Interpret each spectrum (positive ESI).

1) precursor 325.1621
mz 325.1619 abund 100 <C15H26NaO6+ (precursor)>, mz 197.0784 abund 15 <C8H14NaO4+>, mz 307.1513 abund 11 <C15H24NaO5+ (loss of H2O)>, mz 261.0419 abund 8, mz 139.0365 abund 7 <C5H8NaO3+>, mz 265.1407 abund 3, mz 191.1043 abund 2 <C10H16NaO2+>, mz 97.0653 abund 1 <C6H9O+>, mz 243.0312 abund 1, mz 123.0803 abund 1, mz 284.0580 abund 1, mz 237.1100 abund 1, mz 153.0532 abund 1, mz 202.1154 abund 1, mz 193.0838 abund 1
-> Likely formula C15H26O6 ([M+Na]+, ion C15H26NaO6+). Retention time: 318 s.

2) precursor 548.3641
mz 89.0603 abund 100 <C4H9O2+>, mz 117.0913 abund 93 <C6H13O2+>, mz 133.0860 abund 64 <C6H13O3+>, mz 87.0446 abund 25 <C4H7O2+>, mz 161.1171 abund 20 <C8H17O3+>, mz 177.1126 abund 13 <C8H17O4+>, mz 131.0708 abund 6 <C6H11O3+>, mz 531.3366 abund 6, mz 365.1586 abund 4, mz 175.0971 abund 4, mz 221.1404 abund 4, mz 101.0609 abund 3, mz 532.5345 abund 3, mz 111.0444 abund 3, mz 137.0598 abund 3, mz 491.4233 abund 2, mz 268.1747 abund 2, mz 412.8456 abund 2
-> Ion C24H54NO12+; neutral C24H50O12, RDBE 0; structure open. Retention time: 316 s.

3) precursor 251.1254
mz 251.1252 abund 100 <C12H20NaO4+ (precursor)>, mz 163.1093 abund 29 <C9H16NaO+ (loss of C3H4O3)>, mz 233.1148 abund 13 <C12H18NaO3+ (loss of H2O)>, mz 205.1202 abund 13 <C11H18NaO2+ (loss of CH2O2)>, mz 167.1066 abund 6 <C10H15O2+ (loss of C2H5NaO2)>, mz 189.1252 abund 5 <C11H18NaO+ (loss of CH2O3)>, mz 111.0055 abund 3 <C3H4NaO3+>, mz 153.0546 abund 3 <C8H9O3+ (loss of C4H11NaO)>, mz 233.0784 abund 3, mz 191.1069 abund 2 <C12H15O2+ (loss of H5NaO2)>, mz 193.0846 abund 2 <C9H14NaO3+ (loss of C3H6O)>, mz 209.1170 abund 2 <C12H17O3+ (loss of H3NaO)>, mz 123.0807 abund 2, mz 149.0961 abund 2 <C10H13O+>, mz 205.0849 abund 2 <C10H14NaO3+ (loss of C2H6O)>, mz 109.0648 abund 2 <C7H9O+>, mz 121.1014 abund 2 <C9H13+>, mz 173.0959 abund 2 <C12H13O+ (loss of H7NaO3)>
-> Likely formula C12H20O4 ([M+Na]+, ion C12H20NaO4+). Retention time: 317 s.

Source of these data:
Instrument: Q Exactive
Run type: blank
Dataset: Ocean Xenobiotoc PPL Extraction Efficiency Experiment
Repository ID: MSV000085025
